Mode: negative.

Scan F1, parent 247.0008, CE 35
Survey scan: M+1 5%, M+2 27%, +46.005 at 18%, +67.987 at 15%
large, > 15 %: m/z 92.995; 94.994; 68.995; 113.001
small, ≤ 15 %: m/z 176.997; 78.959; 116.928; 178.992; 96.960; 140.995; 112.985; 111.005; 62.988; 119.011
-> Unassigned. RT = 8.0 min

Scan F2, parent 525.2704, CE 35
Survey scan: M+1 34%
large, > 15 %: m/z 525.269 [C27H41O10- (precursor)]; 113.024 [C5H5O3-]; 75.008 [C2H3O3-]; 85.029 [C4H5O2-]; 71.013 [C3H3O2-]; 319.227 [C20H31O3-]; 87.008 [C3H3O3-]
small, ≤ 15 %: m/z 99.008 [C4H3O3-]; 175.024 [C6H7O6-]; 95.013 [C5H3O2-]; 117.019 [C4H5O4-]; 72.993 [C2HO3-]; 199.011; 205.838
-> Likely formula C27H42O10 ([M-H]-, ion C27H41O10-). RT = 8.1 min

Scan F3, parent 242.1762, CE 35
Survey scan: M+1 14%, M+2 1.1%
large, > 15 %: m/z 242.175 [C13H24NO3- (precursor)]; 181.159 [C12H21O- (CH3NO2 lost)]; 225.149 [C13H21O3- (NH3 lost)]
small, ≤ 15 %: m/z 116.995; 146.960; 44.998 [CHO2- (C12H23NO lost)]; 128.996; 118.966; 224.164 [C13H22NO2- (H2O lost)]; 79.000; 174.955; 68.995; 198.186 [C12H24NO- (CO2 lost)]; 92.995
-> Likely formula C13H25NO3 ([M-H]-, ion C13H24NO3-). Likely class: Fatty Acyls. RT = 8.2 min.
Chance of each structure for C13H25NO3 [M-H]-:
  13-amino-13-oxotridecanoic acid, NC(=O)CCCCCCCCCCCC(=O)O (in silico) 16%
  not listed 84%

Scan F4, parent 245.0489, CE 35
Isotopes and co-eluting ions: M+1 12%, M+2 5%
large, > 15 %: m/z 165.091 [C10H13O2- (SO3 lost)]; 80.965 [HO3S- (C10H12O2 lost)]; 79.957; 245.048 [C10H13O5S- (precursor)]; 108.021 [C6H4O2-•]
small, ≤ 15 %: m/z 180.989; 164.083 [C10H12O2-•]; 68.995; 87.008 [C3H3O3- (C7H10O2S lost)]; 128.995; 59.013; 156.990; 90.999
-> The ion is C10H13O5S-. Likely class: Organic sulfuric acids and derivatives. RT = 8.2 min

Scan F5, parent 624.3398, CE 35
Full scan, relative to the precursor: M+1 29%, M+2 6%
large, > 15 %: m/z 74.024 [C2H4NO2-]; 448.306; 624.338 [C32H50NO11- (precursor)]; 113.024 [C5H5O3-]; 85.029 [C4H5O2-]
small, ≤ 15 %: m/z 75.008 [C2H3O3-]; 175.024 [C6H7O6-]; 71.013 [C3H3O2-]; 386.305 [C25H40NO2-]; 95.013 [C5H3O2-]; 99.008 [C4H3O3-]; 115.003; 87.008; 129.019
-> Likely formula C32H51NO11 ([M-H]-, ion C32H50NO11-). Likely class: Steroids and steroid derivatives. RT = 8.2 min.
Chance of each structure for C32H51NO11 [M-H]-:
  Glycochenodeoxycholic acid 3-glucuronide, CC(CCC(=O)NCC(=O)O)C1CCC2C3C(O)CC4CC(OC5OC(C(=O)O)C(O)C(O)C5O)CCC4(C)C3CCC12C 18%
  CC(CCC(=O)NCC(=O)O)C1CCC2C3CCC4CC(OC5OC(C(=O)O)C(O)C(O)C5O)CCC4(C)C3CC(O)C12C (in silico) 4%
  not listed 78%

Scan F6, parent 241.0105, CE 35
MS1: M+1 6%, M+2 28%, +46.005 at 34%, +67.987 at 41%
large, > 15 %: m/z 116.995 [C5F3- (CH4F4O2 lost)]; 92.995 [C3F3- (C3H4F4O2 lost)]; 154.992 [C5F5- (CH4F2O2 lost)]; 68.995 [CF3- (C5H4F4O2 lost)]; 104.995 [C4F3- (C2H4F4O2 lost)]; 137.001 [C5HF4- (CH3F3O2 lost)]; 157.007 [C5H2F5- (CH2F2O2 lost)]; 59.013 [C2H3O2- (C4HF7 lost)]; 152.996 [C5HF4O- (CH3F3O lost)]; 62.988 [CFO2- (C5H4F6 lost)]; 132.990 [C2HF4O2- (C4H3F3 lost)]; 220.983; 66.999; 94.994
-> The ion is C6H4F7O2-. RT = 8.3 min

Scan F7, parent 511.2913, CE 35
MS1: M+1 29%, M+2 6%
large, > 15 %: m/z 511.290 [C27H43O9- (precursor)]; 75.008 [C2H3O3-]; 85.029 [C4H5O2-]; 113.024 [C5H5O3-]
small, ≤ 15 %: m/z 71.013 [C3H3O2-]; 95.013 [C5H3O2-]; 59.013 [C2H3O2-]; 87.008 [C3H3O3-]; 99.008 [C4H3O3-]; 72.993 [C2HO3-]; 129.019; 157.014; 175.024; 112.985
-> Likely formula C27H44O9 ([M-H]-, ion C27H43O9-). Likely class: Steroids and steroid derivatives. RT = 8.3 min.
Chance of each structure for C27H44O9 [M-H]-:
  CC12CCC(O)CC1CCC1C2CCC2(C)C(C(CO)OC3OC(C(=O)O)C(O)C(O)C3O)CCC12 18%
  Pregnanetriol 3a-O-b-glucuronide, CC(O)C1(O)CCC2C3CCC4CC(OC5OC(C(=O)O)C(O)C(O)C5O)CCC4(C)C3CCC21C 9%
  CC(O)C1CCC2C3CC(OC4OC(C(=O)O)C(O)C(O)C4O)C4CC(O)CCC4(C)C3CCC12C 7%
  CC(O)C1CCC2C3CC(O)C4CC(OC5OC(C(=O)O)C(O)C(O)C5O)CCC4(C)C3CCC12C 6%
  CC(OC1OC(C(=O)O)C(O)C(O)C1O)C1CCC2C3CC(O)C4CC(O)CCC4(C)C3CCC12C 3%
  not listed 57%

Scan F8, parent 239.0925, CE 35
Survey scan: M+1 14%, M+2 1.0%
large, > 15 %: m/z 151.112 [C10H15O- (C2O4 lost)]; 195.102 [C11H15O3- (CO2 lost)]
small, ≤ 15 %: m/z 135.081 [C9H11O- (C3H4O4 lost)]; 104.995; 132.990; 107.050 [C7H7O- (C5H8O4 lost)]; 69.034 [C4H5O- (C8H10O4 lost)]; 170.987; 108.990; 239.091 [C12H15O5- (precursor)]; 149.096 [C10H13O- (C2H2O4 lost)]; 92.995; 123.081; 154.992
-> Likely formula C12H16O5 ([M-H]-, ion C12H15O5-). RT = 8.3 min.
Chance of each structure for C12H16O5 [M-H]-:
  CMPF, CCCc1oc(CCC(=O)O)c(C(=O)O)c1C 14%
  not listed 86%

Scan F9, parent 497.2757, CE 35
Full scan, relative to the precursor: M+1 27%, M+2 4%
large, > 15 %: m/z 75.008 [C2H3O3-]; 85.029 [C4H5O2-]; 113.024 [C5H5O3-]; 497.275 [C26H41O9- (precursor)]; 71.013 [C3H3O2-]; 59.013 [C2H3O2-]; 87.008 [C3H3O3-]
small, ≤ 15 %: m/z 72.993 [C2HO3-]; 116.011; 99.008 [C4H3O3-]; 95.013 [C5H3O2-]; 112.985; 129.019 [C5H5O4-]; 78.959
-> Likely formula C26H42O9 ([M-H]-, ion C26H41O9-). RT = 8.5 min

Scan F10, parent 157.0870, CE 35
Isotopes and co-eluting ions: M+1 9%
large, > 15 %: m/z 89.024 [C3H5O3- (C5H8 lost)]; 43.018 [C2H3O- (C6H10O2 lost)]; 157.086 [C8H13O3- (precursor)]; 113.060 [C6H9O2- (C2H4O lost)]
small, ≤ 15 %: m/z 92.995; 44.998 [CHO2- (C7H12O lost)]; 41.003 [C2HO- (C6H12O2 lost)]; 116.995; 79.957; 59.014 [C2H3O2- (C6H10O lost)]; 68.995; 66.999; 125.871; 112.926
-> Likely formula C8H14O3 ([M-H]-, ion C8H13O3-). RT = 8.5 min

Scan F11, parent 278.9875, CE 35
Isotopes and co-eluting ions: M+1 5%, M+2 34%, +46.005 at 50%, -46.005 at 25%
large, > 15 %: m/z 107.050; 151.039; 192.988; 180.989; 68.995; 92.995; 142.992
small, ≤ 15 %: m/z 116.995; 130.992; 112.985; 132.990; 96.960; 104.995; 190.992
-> No confident match or formula. RT = 8.6 min

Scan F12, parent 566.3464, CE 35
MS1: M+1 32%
large, > 15 %: m/z 281.247 [C18H33O2-]
small, ≤ 15 %: m/z 506.323 [C25H49NO7P- (C2H4O2 lost)]; 224.068 [C7H15NO5P-]; 78.959 [O3P-]; 168.042; 242.079; 152.995
-> Fragments are those of a lysophosphatidylcholine. Mass fits LPC 18:1, C26H52NO7P, as [M+HCOO]-. RT = 8.7 min

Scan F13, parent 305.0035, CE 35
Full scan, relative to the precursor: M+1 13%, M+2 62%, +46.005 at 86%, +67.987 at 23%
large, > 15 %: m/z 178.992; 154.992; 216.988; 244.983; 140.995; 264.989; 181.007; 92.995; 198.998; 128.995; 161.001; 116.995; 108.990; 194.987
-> No annotation. RT = 8.9 min

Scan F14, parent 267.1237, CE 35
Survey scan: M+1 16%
large, > 15 %: m/z 223.133 [C13H19O3- (CO2 lost)]; 179.143 [C12H19O- (C2O4 lost)]
small, ≤ 15 %: m/z 107.050 [C7H7O- (C7H12O4 lost)]; 267.123 [C14H19O5- (precursor)]; 163.112 [C11H15O- (C3H4O4 lost)]; 140.995; 177.128 [C12H17O- (C2H2O4 lost)]; 178.992; 116.995; 97.065; 151.112; 125.097
-> Likely formula C14H20O5 ([M-H]-, ion C14H19O5-). RT = 9.0 min.
Chance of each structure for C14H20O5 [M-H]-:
  CCCCCc1oc(CCC(=O)O)c(C(=O)O)c1C 43%
  2-(2-carboxyethyl)-4,5-dipropylfuran-3-carboxylic acid, CCCc1oc(CCC(=O)O)c(C(=O)O)c1CCC 4%
  not listed 53%

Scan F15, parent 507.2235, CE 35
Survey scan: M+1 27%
large, > 15 %: m/z 287.201 [C19H27O2-]; 507.222 [C26H35O10- (precursor)]
small, ≤ 15 %: m/z 331.191; 113.024 [C5H5O3-]; 75.009 [C2H3O3-]; 282.251; 85.029 [C4H5O2-]; 71.014 [C3H3O2-]; 59.014 [C2H3O2-]; 281.248; 97.029 [C5H5O2-]; 288.204; 193.035; 99.008
-> Likely formula C26H36O10 ([M-H]-, ion C26H35O10-). RT = 9.0 min

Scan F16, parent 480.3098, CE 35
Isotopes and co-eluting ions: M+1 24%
large, > 15 %: m/z 255.232 [C16H31O2-]; 75.008 [C2H3O3-]; 85.029 [C4H5O2-]; 113.024 [C5H5O3-]
small, ≤ 15 %: m/z 71.013 [C3H3O2-]; 224.068 [C7H15NO5P-]; 480.308 [C23H47NO7P- (precursor)]; 78.959 [O3P-]; 59.013 [C2H3O2-]; 256.235; 87.008 [C3H3O3-]; 72.993 [C2HO3-]; 152.995; 168.042
-> The ion is C23H47NO7P-. Likely class: Glycerophospholipids. RT = 9.1 min

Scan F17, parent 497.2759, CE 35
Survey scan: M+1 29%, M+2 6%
large, > 15 %: m/z 75.008 [C2H3O3-]; 113.024 [C5H5O3-]; 85.029 [C4H5O2-]; 322.246; 71.014 [C3H3O2-]; 59.014 [C2H3O2-]; 87.008 [C3H3O3-]; 321.243; 72.993 [C2HO3-]; 114.027; 99.008 [C4H3O3-]; 86.033
small, ≤ 15 %: m/z 175.024 [C6H7O6-]; 95.014 [C5H3O2-]
-> Likely formula C26H42O9 ([M-H]-, ion C26H41O9-). RT = 9.1 min

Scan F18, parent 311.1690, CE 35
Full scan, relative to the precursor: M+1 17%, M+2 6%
large, > 15 %: m/z 183.011 [C8H7O3S- (C9H20 lost)]; 311.168 [C17H27O3S- (precursor)]
small, ≤ 15 %: m/z 198.035; 119.050; 170.003; 184.019; 202.992
-> Likely formula C17H28O3S ([M-H]-, ion C17H27O3S-). Likely class: Benzene and substituted derivatives. RT = 9.4 min.
Chance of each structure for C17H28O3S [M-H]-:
  4-undecan-3-ylbenzenesulfonic acid, CCCCCCCCC(CC)c1ccc(S(=O)(=O)O)cc1 13%
  4-undecan-6-ylbenzenesulfonic acid, CCCCCC(CCCCC)c1ccc(S(=O)(=O)O)cc1 11%
  C11-LAS, CCCCCCC(CCCC)c1ccc(S(=O)(=O)O)cc1 7%
  4-undecan-2-ylbenzenesulfonic acid, CCCCCCCCCC(C)c1ccc(S(=O)(=O)O)cc1 7%
  not listed 62%

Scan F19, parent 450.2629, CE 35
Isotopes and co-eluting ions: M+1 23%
large, > 15 %: m/z 253.216 [C16H29O2- (C5H12NO5P lost)]
small, ≤ 15 %: m/z 196.037 [C5H11NO5P-]; 78.959 [O3P-]; 450.261 [C21H41NO7P- (precursor)]; 254.220; 140.011 [C2H7NO4P-]; 214.048; 246.998; 267.004; 287.010
-> lysophosphatidylethanolamine; LPE 16:1; C21H42NO7P; [M-H]-. The chain is known only by its carbons and double bonds. RT = 9.7 min

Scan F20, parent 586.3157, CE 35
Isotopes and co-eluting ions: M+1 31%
large, > 15 %: m/z 301.217; 526.294; 224.069 [C7H15NO5P-]; 257.227 [C19H29-]; 78.959 [O3P-]
small, ≤ 15 %: m/z 242.079 [C7H17NO6P-]; 152.995 [C3H6O5P-]; 168.043 [C4H11NO4P-]; 203.180 [C15H23-]; 116.928; 112.985
-> [M+HCOO]- of LPC 20:5, C28H48NO7P (rule-based lipid annotation). RT = 9.7 min

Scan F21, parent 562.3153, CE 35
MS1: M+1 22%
large, > 15 %: m/z 277.217 [C18H29O2-]
small, ≤ 15 %: m/z 502.293; 224.069 [C7H15NO5P-]; 78.959 [O3P-]; 168.043; 242.080; 152.996
-> lysophosphatidylcholine; LPC 18:3; C26H48NO7P; [M+HCOO]-. Double-bond position and branching are not determined. RT = 9.8 min

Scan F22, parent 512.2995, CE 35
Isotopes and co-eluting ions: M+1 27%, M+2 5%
large, > 15 %: m/z 227.201 [C14H27O2-]
small, ≤ 15 %: m/z 452.277 [C21H43NO7P- (C2H4O2 lost)]; 224.069 [C7H15NO5P-]; 78.959; 228.204
-> LPC 14:0, C22H46NO7P, [M+HCOO]-; lysophosphatidylcholine by its class-specific fragments. RT = 9.8 min

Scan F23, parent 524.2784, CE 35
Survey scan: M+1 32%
large, > 15 %: m/z 327.232 [C22H31O2- (C5H12NO5P lost)]; 196.037 [C5H11NO5P-]; 283.242 [C21H31-]; 78.959 [O3P-]; 524.276 [C27H43NO7P- (precursor)]; 140.011 [C2H7NO4P-]; 214.047 [C5H13NO6P-]
small, ≤ 15 %: m/z 229.195 [C17H25-]; 152.995 [C3H6O5P-]; 328.235; 177.164 [C13H21-]; 464.314; 249.185; 191.180
-> Lipid: LPE 22:6 (C27H44NO7P, [M-H]-). Double-bond position and branching are not determined. RT = 9.8 min

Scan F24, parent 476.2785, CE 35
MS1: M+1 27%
large, > 15 %: m/z 279.232 [C18H31O2- (C5H12NO5P lost)]; 196.037 [C5H11NO5P-]
small, ≤ 15 %: m/z 78.959 [O3P-]; 476.277 [C23H43NO7P- (precursor)]; 140.011 [C2H7NO4P-]; 280.235; 214.048
-> Fragments are those of a lysophosphatidylethanolamine. Mass fits LPE 18:2, C23H44NO7P, as [M-H]-. RT = 9.8 min

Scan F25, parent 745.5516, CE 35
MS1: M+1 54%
large, > 15 %: m/z 168.042 [C4H11NO4P-]; 78.959 [O3P-]; 685.527 [C38H74N2O6P- (C2H4O2 lost)]; 281.247 [C18H33O2-]; 282.251; 255.232 [C16H31O2-]
small, ≤ 15 %: m/z 256.235; 745.553 [C40H78N2O8P- (precursor)]; 112.985; 116.928; 96.969
-> Fragments are those of a sphingomyelin. Mass fits SM 34:2;O2, C39H77N2O6P, as [M+HCOO]-. RT = 9.9 min

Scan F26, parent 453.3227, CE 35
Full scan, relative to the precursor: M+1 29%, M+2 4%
large, > 15 %: m/z 453.322 [C26H45O6- (precursor)]; 143.071 [C7H11O3-]; 173.081 [C8H13O4-]; 97.065 [C6H9O-]; 155.071 [C8H11O3-]; 435.311
small, ≤ 15 %: m/z 228.204; 141.091 [C8H13O2-]; 99.081 [C6H11O-]; 137.060 [C8H9O2-]; 111.081 [C7H11O-]; 291.232 [C19H31O2- (C7H14O4 lost)]; 112.985; 191.143 [C13H19O-]
-> Likely formula C26H46O6 ([M-H]-, ion C26H45O6-). RT = 9.9 min

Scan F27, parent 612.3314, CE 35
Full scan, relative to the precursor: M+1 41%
large, > 15 %: m/z 327.232 [C22H31O2-]; 552.308 [C29H47NO7P- (C2H4O2 lost)]; 224.068 [C7H15NO5P-]; 283.242 [C21H31-]; 78.959 [O3P-]; 242.079 [C7H17NO6P-]
small, ≤ 15 %: m/z 168.042 [C4H11NO4P-]; 152.995 [C3H6O5P-]; 229.195 [C17H25-]; 116.928; 177.164; 249.185; 133.101; 163.149
-> Lipid: LPC 22:6 (C30H50NO7P, [M+HCOO]-). RT = 10.0 min

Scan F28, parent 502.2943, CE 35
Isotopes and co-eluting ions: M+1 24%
large, > 15 %: m/z 305.247 [C20H33O2- (C5H12NO5P lost)]; 196.037 [C5H11NO5P-]
small, ≤ 15 %: m/z 78.959 [O3P-]; 502.292 [C25H45NO7P- (precursor)]; 140.011 [C2H7NO4P-]; 214.048 [C5H13NO6P-]; 306.251; 152.995
-> LPE 20:3, C25H46NO7P, [M-H]-; lysophosphatidylethanolamine by its class-specific fragments. RT = 10.1 min

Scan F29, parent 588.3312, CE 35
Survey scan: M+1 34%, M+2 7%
large, > 15 %: m/z 303.232 [C20H31O2-]; 528.308 [C27H47NO7P- (C2H4O2 lost)]; 224.068 [C7H15NO5P-]
small, ≤ 15 %: m/z 259.242 [C19H31-]; 78.959 [O3P-]; 242.079 [C7H17NO6P-]; 168.042 [C4H11NO4P-]; 152.995 [C3H6O5P-]; 205.195
-> lysophosphatidylcholine; LPC 20:4; C28H50NO7P; [M+HCOO]-. RT = 10.1 min

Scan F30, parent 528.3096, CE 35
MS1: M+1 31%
large, > 15 %: m/z 303.232 [C20H31O2-]; 224.068 [C7H15NO5P-]; 78.959 [O3P-]
small, ≤ 15 %: m/z 528.308 [C27H47NO7P- (precursor)]; 259.242 [C19H31-]; 168.042 [C4H11NO4P-]; 242.079 [C7H17NO6P-]; 304.235; 152.995 [C3H6O5P-]; 205.195; 253.216
-> The ion is C27H47NO7P-. Likely class: Glycerophospholipids. RT = 10.1 min

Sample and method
Organism or sample type: Homo sapiens
Instrument: Thermo Orbitrap Fusion Lumos Tribrid
Study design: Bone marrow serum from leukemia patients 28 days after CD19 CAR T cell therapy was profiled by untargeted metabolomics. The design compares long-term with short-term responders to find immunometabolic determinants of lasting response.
Sample metadata: treatment: CD19 CAR T cell therapy; time: day 28 after CAR T infusion; material: bone marrow serum; method: reversed-phase negative; clinical group: leukemia, long-term responder to CD19 CAR T therapy
Project: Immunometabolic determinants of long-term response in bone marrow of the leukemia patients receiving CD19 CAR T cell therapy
